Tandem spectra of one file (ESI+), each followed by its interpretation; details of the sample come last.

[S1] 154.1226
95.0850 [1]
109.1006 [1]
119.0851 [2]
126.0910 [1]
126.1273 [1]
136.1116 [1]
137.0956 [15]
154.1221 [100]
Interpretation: Ion formula C9H16NO+; adduct and structure open. (p = 1.00). RT 2.5 min.
Peak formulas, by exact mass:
m/z 154.1221 precursor
m/z 137.0956 C9H13O+ loss of NH3
m/z 136.1116 C9H14N+ loss of H2O
m/z 126.1273 C8H16N+ loss of CO
m/z 126.0910 C7H12NO+ loss of C2H4
m/z 119.0851 C9H11+ loss of H2O + NH3
m/z 109.1006 C8H13+ loss of CH3NO

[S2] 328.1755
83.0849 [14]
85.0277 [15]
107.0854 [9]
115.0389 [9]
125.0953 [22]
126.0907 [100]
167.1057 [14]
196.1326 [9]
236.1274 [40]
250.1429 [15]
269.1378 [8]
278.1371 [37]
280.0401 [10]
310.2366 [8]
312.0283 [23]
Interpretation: Ion formula probably C16H26NO6+. (p = 0.66). RT 5.6 min.
Peak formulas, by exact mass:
m/z 278.1371 C15H20NO4+ loss of CH6O2
m/z 269.1378 C14H21O5+ loss of C2H5NO
m/z 250.1429 C14H20NO3+ loss of C2H6O3
m/z 236.1274 C13H18NO3+ loss of C3H8O3
m/z 196.1326 C11H18NO2+
m/z 167.1057 C10H15O2+
m/z 126.0907 C7H12NO+
m/z 125.0953 C8H13O+
m/z 115.0389 C5H7O3+
m/z 107.0854 C8H11+
m/z 85.0277 C4H5O2+
m/z 83.0849 C6H11+

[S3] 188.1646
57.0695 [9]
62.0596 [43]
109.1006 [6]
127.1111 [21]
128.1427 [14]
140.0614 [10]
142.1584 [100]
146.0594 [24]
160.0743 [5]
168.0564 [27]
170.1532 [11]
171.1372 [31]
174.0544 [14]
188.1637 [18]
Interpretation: Ion formula C10H22NO2+; adduct and structure open. Likely class: Organonitrogen compounds. (p = 1.00). RT 5.7 min.
Peak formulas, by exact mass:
m/z 188.1637 precursor
m/z 171.1372 C10H19O2+ loss of NH3
m/z 170.1532 C10H20NO+ loss of H2O
m/z 142.1584 C9H20N+ loss of CH2O2
m/z 128.1427 C8H18N+ loss of C2H4O2
m/z 127.1111 C8H15O+ loss of C2H7NO
m/z 109.1006 C8H13+ loss of C2H9NO2
m/z 62.0596 C2H8NO+
m/z 57.0695 C4H9+

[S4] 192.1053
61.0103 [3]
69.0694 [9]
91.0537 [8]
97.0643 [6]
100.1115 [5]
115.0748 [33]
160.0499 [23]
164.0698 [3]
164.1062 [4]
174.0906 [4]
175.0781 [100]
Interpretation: Ion formula C8H18NO2S+; adduct and structure open. (p = 0.99). RT 2.9 min.
Peak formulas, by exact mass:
m/z 175.0781 C8H15O2S+ loss of NH3
m/z 115.0748 C6H11O2+ loss of C2H7NS
m/z 100.1115 C6H14N+ loss of C2H4O2S
m/z 97.0643 C6H9O+ loss of C2H9NOS
m/z 91.0537 C7H7+
m/z 69.0694 C5H9+

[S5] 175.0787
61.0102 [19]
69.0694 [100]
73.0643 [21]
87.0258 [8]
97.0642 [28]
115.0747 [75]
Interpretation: Ion formula C8H15O2S+; adduct and structure open. (p = 0.99). RT 2.9 min.
Peak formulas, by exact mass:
m/z 115.0747 C6H11O2+ loss of C2H4S
m/z 97.0642 C6H9O+ loss of C2H6OS
m/z 87.0258 C4H7S+ loss of C4H8O2
m/z 73.0643 C4H9O+
m/z 69.0694 C5H9+
m/z 61.0102 C2H5S+

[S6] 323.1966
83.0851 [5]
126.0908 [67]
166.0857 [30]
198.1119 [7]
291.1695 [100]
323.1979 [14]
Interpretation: C17H27N2O4+; most likely C17H26N2O4 as [M+H]+. No structure assigned. (p = 0.74). RT 5.5 min.
Peak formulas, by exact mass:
m/z 323.1979 precursor
m/z 291.1695 C16H23N2O3+ loss of CH4O
m/z 198.1119 C10H16NO3+
m/z 166.0857 C9H12NO2+
m/z 126.0908 C7H12NO+
m/z 83.0851 C6H11+

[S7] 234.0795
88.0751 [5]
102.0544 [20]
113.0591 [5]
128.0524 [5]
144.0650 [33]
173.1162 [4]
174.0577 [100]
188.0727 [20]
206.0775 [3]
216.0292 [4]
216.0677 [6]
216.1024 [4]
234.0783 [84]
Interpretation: Ion formula probably C9H16NO4S+. (p = 0.81). RT 2.0 min.
Candidates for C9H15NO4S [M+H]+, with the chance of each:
10% 2-(diacetylamino)-4-methylsulfanylbutanoic acid, CSCCC(C(=O)O)N(C(C)=O)C(C)=O
90% none of these
Peak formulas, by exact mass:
m/z 234.0783 precursor
m/z 216.0677 C9H14NO3S+ loss of H2O
m/z 188.0727 C8H14NO2S+ loss of CH2O2
m/z 174.0577 C7H12NO2S+ loss of C2H4O2
m/z 144.0650 C6H10NO3+ loss of C3H6OS
m/z 128.0524 C6H10NS+
m/z 113.0591 C6H9O2+
m/z 102.0544 C4H8NO2+
m/z 88.0751 C4H10NO+

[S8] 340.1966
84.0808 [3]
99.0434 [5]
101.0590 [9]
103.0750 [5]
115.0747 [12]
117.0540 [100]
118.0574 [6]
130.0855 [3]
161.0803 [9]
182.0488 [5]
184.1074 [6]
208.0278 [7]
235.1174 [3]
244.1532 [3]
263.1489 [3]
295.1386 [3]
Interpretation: C14H30NO8+; most likely C14H26O8 as [M+NH4]+. No structure assigned. (p = 0.93). RT 4.0 min.
Candidates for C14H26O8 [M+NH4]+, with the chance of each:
20% CCOC(=O)CCOCCOCCOCCOCCC(=O)O
13% CCOC(=O)CCOCCOCCOCCOCC(=O)OC
67% none of these
Peak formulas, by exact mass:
m/z 161.0803 C7H13O4+
m/z 117.0540 C5H9O3+
m/z 115.0747 C6H11O2+
m/z 103.0750 C5H11O2+
m/z 101.0590 C5H9O2+
m/z 99.0434 C5H7O2+

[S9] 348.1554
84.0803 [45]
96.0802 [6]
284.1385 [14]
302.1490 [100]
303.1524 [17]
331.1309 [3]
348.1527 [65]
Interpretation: C17H22N3O5+; most likely C17H21N3O5 as [M+H]+. No structure assigned. (p = 0.90). RT 2.4 min.
Peak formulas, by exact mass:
m/z 348.1527 precursor
m/z 302.1490 C16H20N3O3+ loss of CH2O2
m/z 284.1385 C16H18N3O2+ loss of CH2O2 + H2O
m/z 96.0802 C6H10N+
m/z 84.0803 C5H10N+

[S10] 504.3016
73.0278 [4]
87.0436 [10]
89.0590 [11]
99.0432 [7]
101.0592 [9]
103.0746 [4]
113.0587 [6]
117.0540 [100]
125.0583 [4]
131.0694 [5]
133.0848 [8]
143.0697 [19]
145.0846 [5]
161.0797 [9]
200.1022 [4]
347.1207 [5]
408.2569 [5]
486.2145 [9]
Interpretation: C21H46NO12+; most likely C21H42O12 as [M+NH4]+. No structure assigned. (p = 0.97). RT 5.1 min.
Candidates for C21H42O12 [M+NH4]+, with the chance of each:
21% COC(=O)COCCOCCOCCOCCOCCOCCOCCOCCOCCO
15% O=C(O)CCOCCOCCOCCOCCOCCOCCOCCOCCOCCO
64% none of these
Peak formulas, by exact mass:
m/z 408.2569 C19H38NO8+ loss of C2H8O4
m/z 161.0797 C7H13O4+
m/z 145.0846 C7H13O3+
m/z 143.0697 C7H11O3+
m/z 133.0848 C6H13O3+
m/z 131.0694 C6H11O3+
m/z 117.0540 C5H9O3+
m/z 113.0587 C6H9O2+
m/z 101.0592 C5H9O2+
m/z 99.0432 C5H7O2+
m/z 89.0590 C4H9O2+
m/z 87.0436 C4H7O2+

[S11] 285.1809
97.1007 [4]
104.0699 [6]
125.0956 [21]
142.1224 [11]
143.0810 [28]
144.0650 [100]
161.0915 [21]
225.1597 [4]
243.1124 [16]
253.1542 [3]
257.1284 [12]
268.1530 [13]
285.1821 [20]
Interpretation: C14H25N2O4+; most likely C14H24N2O4 as [M+H]+. No structure assigned. Likely class: Carboxylic acids and derivatives. (p = 0.80). RT 5.4 min.
Candidates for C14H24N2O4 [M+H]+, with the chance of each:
15% CCCCCC=CC(=O)NC(CCC(N)=O)C(=O)OC (in silico)
4% CCCCCC=CC(=O)NC(CCCC(N)=O)C(=O)O (in silico)
81% none of these
Peak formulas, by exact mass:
m/z 285.1821 precursor
m/z 268.1530 C14H22NO4+ loss of NH3
m/z 161.0915 C6H13N2O3+
m/z 144.0650 C6H10NO3+
m/z 143.0810 C6H11N2O2+
m/z 142.1224 C8H16NO+
m/z 125.0956 C8H13O+
m/z 104.0699 C4H10NO2+
m/z 97.1007 C7H13+

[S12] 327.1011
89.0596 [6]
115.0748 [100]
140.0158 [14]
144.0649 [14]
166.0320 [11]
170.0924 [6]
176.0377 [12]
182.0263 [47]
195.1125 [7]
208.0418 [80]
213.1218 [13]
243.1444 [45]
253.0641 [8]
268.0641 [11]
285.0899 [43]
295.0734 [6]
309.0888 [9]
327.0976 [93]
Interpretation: C14H19N2O5S+; most likely C14H18N2O5S as [M+H]+. No structure assigned. Likely class: Carboxylic acids and derivatives. (p = 0.95). RT 3.4 min.
Candidates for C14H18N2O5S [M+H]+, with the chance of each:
20% COC(=O)C(CSc1cc(NC(C)=O)ccc1O)NC(C)=O (in silico)
80% none of these
Peak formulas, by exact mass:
m/z 327.0976 precursor
m/z 309.0888 C14H17N2O4S+ loss of H2O
m/z 295.0734 C13H15N2O4S+ loss of CH4O
m/z 285.0899 C12H17N2O4S+ loss of C2H2O
m/z 213.1218 C10H17N2O3+
m/z 208.0418 C10H10NO2S+
m/z 195.1125 C10H15N2O2+
m/z 182.0263 C8H8NO2S+
m/z 176.0377 C6H10NO3S+
m/z 166.0320 C8H8NOS+
m/z 144.0649 C6H10NO3+
m/z 140.0158 C6H6NOS+
m/z 115.0748 C6H11O2+
m/z 89.0596 C4H9O2+

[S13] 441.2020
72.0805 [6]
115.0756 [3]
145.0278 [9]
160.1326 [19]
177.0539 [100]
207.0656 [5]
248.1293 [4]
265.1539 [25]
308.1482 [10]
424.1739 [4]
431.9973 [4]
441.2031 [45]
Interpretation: C24H29N2O6+; most likely C24H28N2O6 as [M+H]+. No structure assigned. (p = 0.97). RT 5.4 min.
Candidates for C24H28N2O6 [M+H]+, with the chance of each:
30% Diferuloyl putrescine, COc1cc(C=CC(=O)NCCCCNC(=O)C=Cc2ccc(O)c(OC)c2)ccc1O
10% COc1cc(C=CC(=O)N(CCCCN)C(=O)C=Cc2ccc(O)c(OC)c2)ccc1O
3% COc1cc(C=CC(=O)NCCCCCNC(=O)C=Cc2ccc(O)c(O)c2)ccc1O (in silico)
57% none of these
Peak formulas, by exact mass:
m/z 441.2031 precursor
m/z 308.1482 C16H22NO5+
m/z 265.1539 C14H21N2O3+
m/z 177.0539 C10H9O3+
m/z 160.1326 C8H18NO2+
m/z 145.0278 C9H5O2+
m/z 72.0805 C4H10N+

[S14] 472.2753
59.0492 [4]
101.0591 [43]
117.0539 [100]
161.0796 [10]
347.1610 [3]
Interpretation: C20H42NO11+; most likely C20H38O11 as [M+NH4]+. No structure assigned. (p = 0.93). RT 5.5 min.
Candidates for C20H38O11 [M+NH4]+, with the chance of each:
12% CCOC(=O)CCOCCOCCOCCOCCOCCOCCOCC(=O)OC
5% COC(=O)COCCOCCOCCOCCOCCOCCOCCOCC(C)=O (in silico)
3% COC(=O)CCCOCCOCCOCCOCCOCCOCCOCC(=O)OC (in silico)
80% none of these
Peak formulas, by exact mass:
m/z 161.0796 C7H13O4+
m/z 117.0539 C5H9O3+
m/z 101.0591 C5H9O2+
m/z 59.0492 C3H7O+

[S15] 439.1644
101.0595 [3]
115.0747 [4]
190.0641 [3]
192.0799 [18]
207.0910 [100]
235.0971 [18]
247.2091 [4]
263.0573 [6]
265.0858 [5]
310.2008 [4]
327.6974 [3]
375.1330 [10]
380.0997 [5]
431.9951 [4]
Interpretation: C22H24ClN6O2+; most likely C22H23ClN6O2 as [M+H]+. No structure assigned. Likely class: Azoles. (p = 0.90). RT 5.3 min.
Candidates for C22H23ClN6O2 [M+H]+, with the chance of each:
18% CCCC(O)c1nc(Cl)c(CO)n1Cc1ccc(-c2ccccc2-c2nn[nH]n2)cc1
13% CC(O)CCc1nc(Cl)c(CO)n1Cc1ccc(-c2ccccc2-c2nn[nH]n2)cc1
6% CCCCc1nc(Cl)c(C(O)O)n1Cc1ccc(-c2ccccc2-c2nn[nH]n2)cc1
63% none of these
Peak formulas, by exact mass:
m/z 263.0573 C13H12ClN2O2+
m/z 235.0971 C14H11N4+
m/z 207.0910 C14H11N2+
m/z 192.0799 C14H10N+
m/z 115.0747 C6H11O2+

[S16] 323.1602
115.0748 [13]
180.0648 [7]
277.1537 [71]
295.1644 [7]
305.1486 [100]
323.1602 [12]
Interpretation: C16H23N2O5+; most likely C16H22N2O5 as [M+H]+. No structure assigned. (p = 0.88). RT 5.3 min.
Peak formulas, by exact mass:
m/z 323.1602 precursor
m/z 305.1486 C16H21N2O4+ loss of H2O
m/z 295.1644 C15H23N2O4+ loss of CO
m/z 277.1537 C15H21N2O3+ loss of CH2O2
m/z 180.0648 C9H10NO3+
m/z 115.0748 C6H11O2+

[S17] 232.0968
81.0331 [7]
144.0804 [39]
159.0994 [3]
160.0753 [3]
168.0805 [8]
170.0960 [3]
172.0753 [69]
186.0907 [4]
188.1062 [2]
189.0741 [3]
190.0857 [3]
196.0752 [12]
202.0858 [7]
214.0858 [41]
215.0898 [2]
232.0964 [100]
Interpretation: Ion formula C13H14NO3+; adduct and structure open. (p = 0.99). RT 2.4 min.
Peak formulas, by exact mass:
m/z 232.0964 precursor
m/z 214.0858 C13H12NO2+ loss of H2O
m/z 202.0858 C12H12NO2+ loss of CH2O
m/z 196.0752 C13H10NO+ loss of 2 H2O
m/z 190.0857 C11H12NO2+ loss of C2H2O
m/z 186.0907 C12H12NO+ loss of CH2O2
m/z 172.0753 C11H10NO+ loss of C2H4O2
m/z 170.0960 C12H12N+ loss of CH2O3
m/z 168.0805 C12H10N+ loss of CH2O2 + H2O
m/z 160.0753 C10H10NO+ loss of C3H4O2
m/z 144.0804 C10H10N+ loss of C3H4O3
m/z 81.0331 C5H5O+

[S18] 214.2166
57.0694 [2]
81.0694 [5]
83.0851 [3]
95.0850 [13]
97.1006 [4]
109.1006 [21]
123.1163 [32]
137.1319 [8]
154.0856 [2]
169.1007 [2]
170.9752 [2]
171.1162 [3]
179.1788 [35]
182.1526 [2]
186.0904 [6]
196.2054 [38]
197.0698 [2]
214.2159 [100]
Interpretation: Ion formula C13H28NO+; adduct and structure open. (p = 1.00). RT 4.0 min.
Peak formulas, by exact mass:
m/z 214.2159 precursor
m/z 196.2054 C13H26N+ loss of H2O
m/z 179.1788 C13H23+ loss of H2O + NH3
m/z 137.1319 C10H17+ loss of C3H11NO
m/z 109.1006 C8H13+
m/z 97.1006 C7H13+
m/z 95.0850 C7H11+
m/z 83.0851 C6H11+
m/z 81.0694 C6H9+
m/z 57.0694 C4H9+

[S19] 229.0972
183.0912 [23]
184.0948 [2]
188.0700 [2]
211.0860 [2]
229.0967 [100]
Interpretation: Ion formula probably C13H13N2O2+. (p = 0.76). RT 3.1 min.
Candidates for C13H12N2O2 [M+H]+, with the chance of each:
32% CC1=NC(C(=O)O)Cc2c1[nH]c1ccccc21
68% none of these
Peak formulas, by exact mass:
m/z 229.0967 precursor
m/z 211.0860 C13H11N2O+ loss of H2O
m/z 188.0700 C11H10NO2+ loss of C2H3N
m/z 183.0912 C12H11N2+ loss of CH2O2

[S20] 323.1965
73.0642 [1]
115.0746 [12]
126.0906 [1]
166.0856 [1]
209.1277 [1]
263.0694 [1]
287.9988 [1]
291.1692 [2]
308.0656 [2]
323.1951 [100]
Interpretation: Ion formula C17H27N2O4+; adduct and structure open. (p = 0.96). RT 5.1 min.
Peak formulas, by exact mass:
m/z 323.1951 precursor
m/z 291.1692 C16H23N2O3+ loss of CH4O
m/z 209.1277 C11H17N2O2+
m/z 166.0856 C9H12NO2+
m/z 126.0906 C7H12NO+
m/z 115.0746 C6H11O2+
m/z 73.0642 C4H9O+

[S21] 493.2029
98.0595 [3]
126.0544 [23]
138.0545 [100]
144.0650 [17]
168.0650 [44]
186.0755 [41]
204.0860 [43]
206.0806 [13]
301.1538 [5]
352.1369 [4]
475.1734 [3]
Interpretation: C20H33N2O12+; most likely C20H32N2O12 as [M+H]+. No structure assigned. (p = 0.92). RT 2.3 min.
Peak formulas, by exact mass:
m/z 301.1538 C17H21N2O3+
m/z 206.0806 C11H12NO3+
m/z 204.0860 C8H14NO5+
m/z 186.0755 C8H12NO4+
m/z 168.0650 C8H10NO3+
m/z 144.0650 C6H10NO3+
m/z 138.0545 C7H8NO2+
m/z 126.0544 C6H8NO2+

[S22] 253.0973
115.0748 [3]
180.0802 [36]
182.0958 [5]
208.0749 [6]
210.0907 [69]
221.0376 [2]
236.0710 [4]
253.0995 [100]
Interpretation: Putatively Carbamazepine-10,11-epoxide (C15H12N2O2, [M+H]+): C12OC1c1ccccc1N(C(N)=O)c1ccccc12. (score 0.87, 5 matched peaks). RT 4.2 min.
Peak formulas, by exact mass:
m/z 210.0907 C14H12NO+ loss of HNCO
m/z 208.0749 C14H10NO+ loss of CH3NO
m/z 182.0958 C13H12N+ loss of C2HNO2
m/z 180.0802 C13H10N+ loss of C2H3NO2

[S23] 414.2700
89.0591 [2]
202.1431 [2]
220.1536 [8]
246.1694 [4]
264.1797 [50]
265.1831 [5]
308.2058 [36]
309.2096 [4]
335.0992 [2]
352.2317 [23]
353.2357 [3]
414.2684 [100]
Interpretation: C18H40NO9+; most likely C18H39NO9 as [M+H]+. No structure assigned. (p = 0.95). RT 2.1 min.
Peak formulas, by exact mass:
m/z 414.2684 precursor
m/z 352.2317 C16H34NO7+ loss of C2H6O2
m/z 308.2058 C14H30NO6+
m/z 264.1797 C12H26NO5+
m/z 220.1536 C10H22NO4+

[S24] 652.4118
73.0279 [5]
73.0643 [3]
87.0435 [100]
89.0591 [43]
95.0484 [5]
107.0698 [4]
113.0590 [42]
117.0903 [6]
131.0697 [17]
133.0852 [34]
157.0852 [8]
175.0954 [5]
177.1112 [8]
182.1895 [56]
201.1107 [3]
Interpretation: Ion formula C28H62NO15+; adduct and structure open. (p = 0.93). RT 4.9 min.
Peak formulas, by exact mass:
m/z 182.1895 C12H24N+
m/z 177.1112 C8H17O4+
m/z 175.0954 C8H15O4+
m/z 157.0852 C8H13O3+
m/z 133.0852 C6H13O3+
m/z 131.0697 C6H11O3+
m/z 117.0903 C6H13O2+
m/z 113.0590 C6H9O2+
m/z 95.0484 C6H7O+
m/z 89.0591 C4H9O2+
m/z 87.0435 C4H7O2+
m/z 73.0279 C3H5O2+

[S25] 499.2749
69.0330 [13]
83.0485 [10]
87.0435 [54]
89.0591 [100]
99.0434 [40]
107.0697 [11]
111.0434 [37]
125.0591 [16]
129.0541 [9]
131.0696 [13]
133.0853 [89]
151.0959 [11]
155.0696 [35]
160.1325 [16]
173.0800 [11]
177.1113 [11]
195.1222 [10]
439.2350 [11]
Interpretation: C22H43O12+; most likely C22H42O12 as [M+H]+. No structure assigned. (p = 0.91). RT 3.6 min.
Candidates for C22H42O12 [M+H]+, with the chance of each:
43% OCCOCCOCCOCCOC1COC2C(OCCOCCOCCOCCO)COC12
11% O=C(CCCCC(=O)OCCOCCOCCOCCO)OCCOCCOCCOCCO
46% none of these
Peak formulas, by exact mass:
m/z 195.1222 C8H19O5+
m/z 177.1113 C8H17O4+
m/z 173.0800 C8H13O4+
m/z 155.0696 C8H11O3+
m/z 151.0959 C6H15O4+
m/z 133.0853 C6H13O3+
m/z 131.0696 C6H11O3+
m/z 129.0541 C6H9O3+
m/z 125.0591 C7H9O2+
m/z 111.0434 C6H7O2+
m/z 107.0697 C4H11O3+
m/z 99.0434 C5H7O2+
m/z 89.0591 C4H9O2+
m/z 87.0435 C4H7O2+
m/z 83.0485 C5H7O+
m/z 69.0330 C4H5O+

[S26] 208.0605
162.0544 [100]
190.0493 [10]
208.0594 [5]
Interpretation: C10H10NO4+; most likely C10H9NO4 as [M+H]+. No structure assigned. (p = 0.97). RT 2.7 min.
Candidates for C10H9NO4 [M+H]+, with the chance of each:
10% 2-(6-hydroxy-2-oxo-1,3-dihydroindol-3-yl)acetic acid, O=C(O)CC1C(=O)Nc2cc(O)ccc21
4% 2-(5-hydroxy-2-oxo-1,3-dihydroindol-3-yl)acetic acid, O=C(O)CC1C(=O)Nc2ccc(O)cc21 (in silico)
86% none of these
Peak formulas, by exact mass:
m/z 208.0594 precursor
m/z 190.0493 C10H8NO3+ loss of H2O
m/z 162.0544 C9H8NO2+ loss of CH2O2

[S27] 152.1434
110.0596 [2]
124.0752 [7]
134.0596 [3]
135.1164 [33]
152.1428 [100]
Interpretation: Ion formula C10H18N+; adduct and structure open. (p = 1.00). RT 3.3 min.
Peak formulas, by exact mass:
m/z 152.1428 precursor
m/z 135.1164 C10H15+ loss of NH3

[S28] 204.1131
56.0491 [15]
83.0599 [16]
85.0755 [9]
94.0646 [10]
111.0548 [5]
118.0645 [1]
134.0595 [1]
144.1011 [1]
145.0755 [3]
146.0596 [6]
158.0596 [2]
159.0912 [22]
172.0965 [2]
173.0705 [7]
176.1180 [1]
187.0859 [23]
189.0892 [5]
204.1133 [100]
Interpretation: [M+H]+ of 4-Aminoantipyrine (C11H13N3O); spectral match. Cc1c(N)c(=O)n(-c2ccccc2)n1C. Class: Organoheterocyclic compounds > Azoles. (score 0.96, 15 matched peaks). RT 2.3 min.
Peak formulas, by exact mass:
m/z 204.1133 precursor
m/z 187.0859 C11H11N2O+ loss of NH3
m/z 176.1180 C10H14N3+ loss of CO
m/z 173.0705 C10H9N2O+ loss of CH5N
m/z 159.0912 C10H11N2+ loss of CH3NO
m/z 158.0596 C10H8NO+ loss of CH6N2
m/z 146.0596 C9H8NO+ loss of C2H6N2
m/z 145.0755 C9H9N2+ loss of C2H5NO
m/z 118.0645 C8H8N+ loss of C3H6N2O
m/z 111.0548 C5H7N2O+ loss of C6H7N
m/z 94.0646 C6H8N+
m/z 85.0755 C4H9N2+
m/z 83.0599 C4H7N2+
m/z 56.0491 C3H6N+

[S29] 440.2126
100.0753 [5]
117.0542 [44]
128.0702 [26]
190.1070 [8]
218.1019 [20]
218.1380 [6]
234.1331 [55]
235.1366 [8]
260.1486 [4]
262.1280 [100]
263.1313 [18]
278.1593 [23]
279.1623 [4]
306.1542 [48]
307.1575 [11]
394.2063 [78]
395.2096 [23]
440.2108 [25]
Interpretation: C18H34NO11+; most likely C18H33NO11 as [M+H]+. No structure assigned. Likely class: Carboxylic acids and derivatives. (p = 0.93). RT 3.2 min.
Peak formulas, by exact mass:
m/z 440.2108 precursor
m/z 394.2063 C17H32NO9+ loss of CH2O2
m/z 306.1542 C13H24NO7+
m/z 278.1593 C12H24NO6+
m/z 262.1280 C11H20NO6+
m/z 234.1331 C10H20NO5+
m/z 218.1380 C10H20NO4+
m/z 218.1019 C9H16NO5+
m/z 190.1070 C8H16NO4+
m/z 128.0702 C6H10NO2+
m/z 117.0542 C5H9O3+
m/z 100.0753 C5H10NO+

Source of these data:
Source given for the study: environmental samples
Acquired on: LTQ Orbitrap Elite
Preparation in this study: Water extracted by PPL solid-phase extraction; aerosol collected on quartz fiber filters and extracted; LC-MS/MS in positive mode on LTQ Orbitrap Elite.
Latitude and longitude as deposited: 32.55 N, 117.08 W
Extract: PPL solid-phase extraction
Setting: river water (Tijuana River)
Method: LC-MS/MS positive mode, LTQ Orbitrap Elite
Site: Tijuana River
Material: seawater or river water
Project: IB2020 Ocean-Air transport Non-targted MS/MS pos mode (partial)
